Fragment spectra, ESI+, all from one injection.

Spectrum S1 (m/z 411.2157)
{"mzs": [84.0809,87.0840,91.0544,91.9124,165.0913,187.1115,199.1123,200.1196,201.1272,215.1067,237.2369,351.1592,353.8778,393.2066], "intensities": [176,50,46,38,168,86,77,290,224,761,46,183,47,999], "label": ["","","C7H7+","","C10H13O2+","C13H15O+","C14H15O+","C14H16O+•","C14H17O+","C14H15O2+","","C22H23O4+ loss of C3H8O","","C25H29O4+ loss of H2O"]}
Annotation: Level 4: C25H31O5+. Retention time: 303 s.

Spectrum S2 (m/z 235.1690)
{"mzs": [133.0647,179.1066,235.1692], "intensities": [999,143,607], "label": ["C9H9O+","C11H15O2+ loss of C4H8","C15H23O2+ (precursor)"]}
Annotation: Ion formula C15H23O2+; adduct and structure open. (p = 1.00). Retention time: 312 s.

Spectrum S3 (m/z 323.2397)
{"mzs": [81.0700,83.0857,93.0699,95.0855,107.0855,109.1012,111.0263,119.0854,121.1012,123.1168,135.1168,149.1325,153.0731,323.2406], "intensities": [244,83,162,226,191,185,215,77,176,137,229,130,88,999], "label": ["C6H9+","C6H11+","C7H9+","C7H11+","C8H11+","C8H13+","C6H7S+","C9H11+","C9H13+","C9H15+","C10H15+","C11H17+","C9H13S+","C20H35OS+ (precursor)"]}
Annotation: Level 4: C20H34OS | [M+H]+. Retention time: 352 s.

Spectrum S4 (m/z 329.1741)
{"mzs": [125.0233,163.0752,165.0910,167.1434,181.0857,237.1486,241.0856,246.0884,255.1224,259.0963,269.1168,287.1273,311.1849,329.1702], "intensities": [91,236,83,65,163,79,134,204,215,217,430,999,141,68], "label": ["C6H5O3+","C10H11O2+","C10H13O2+","C11H19O+","C10H13O3+","C14H21O3+ loss of C6H4O","C15H13O3+ loss of C5H12O","C14H14O4+•","","C15H15O4+ loss of C5H10","C17H17O3+ loss of C3H8O","C17H19O4+ loss of C3H6","",""]}
Annotation: Ion formula C20H25O4+; adduct and structure open. (p = 0.98). Retention time: 222 s.

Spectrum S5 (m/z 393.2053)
{"mzs": [123.0441,159.1170,165.0911,185.0959,186.1042,187.1117,199.1117,200.1195,201.1274,215.1068,228.1149,351.1588,365.2104,393.2056], "intensities": [40,48,259,54,44,371,121,364,188,999,35,150,68,838], "label": ["C7H7O2+","C12H15+","C10H13O2+","C13H13O+","","C13H15O+","C14H15O+","C14H16O+•","C14H17O+","C14H15O2+","","C22H23O4+ loss of C3H6","C24H29O3+ loss of CO","C25H29O4+ (precursor)"]}
Annotation: Best ion formula, uncertain: C25H29O4+. (p = 0.82). Retention time: 302 s.

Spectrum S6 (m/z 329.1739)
{"mzs": [199.0750,227.0702,230.0573,244.0726,245.0806,254.0934,269.1168,287.1272,329.1728], "intensities": [41,341,44,41,999,66,182,548,33], "label": ["C13H11O2+","C14H11O3+","","","C14H13O4+ loss of C6H12","","C17H17O3+ loss of C3H8O","C17H19O4+ loss of C3H6","C20H25O4+ (precursor)"]}
Annotation: Ion formula C20H25O4+; adduct and structure open. (p = 0.99). Retention time: 265 s.

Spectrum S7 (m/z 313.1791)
{"mzs": [81.0700,83.0857,95.0855,97.1011,109.1012,119.0854,135.0803,147.0804,149.0962,163.0753,229.0859,255.1017,270.1245,271.1326], "intensities": [167,151,280,166,191,144,147,288,262,384,999,148,164,999], "label": ["C6H9+","C6H11+","C7H11+","C7H13+","C8H13+","C9H11+","C9H11O+","C10H11O+","C10H13O+","C10H11O2+","C14H13O3+ loss of C6H12","C16H15O3+ loss of C4H10","C17H18O3+•","C17H19O3+ loss of C3H6"]}
Annotation: Ion formula C20H25O3+; adduct and structure open. (p = 0.97). Retention time: 374 s.

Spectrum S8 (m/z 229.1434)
{"mzs": [81.0700,83.0857,95.0855,96.0888,97.0647,109.1012,110.1045,115.0753,119.0854,133.1012,151.1116,176.1514,194.1621,212.0652], "intensities": [203,165,385,264,213,248,196,999,141,175,190,376,135,608], "label": ["C6H9+","C6H11+","C7H11+","","C6H9O+","C8H13+","","C6H11O2+","C9H11+","C10H13+ loss of C2H8O4","C10H15O+ loss of C2H6O3","","",""]}
Annotation: Ion formula C12H21O4+; adduct and structure open. (p = 0.97). Retention time: 219 s.

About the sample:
Sample origin: Homo sapiens
Mass spectrometer: Q Exactive
Preparation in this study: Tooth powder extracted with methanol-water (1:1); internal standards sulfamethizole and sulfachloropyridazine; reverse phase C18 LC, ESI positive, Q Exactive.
Clinical group: no disease reported
Method: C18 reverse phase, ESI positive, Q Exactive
Extract: methanol-water (1:1)
Material: tooth powder
Dataset: phase2 1000 teeth
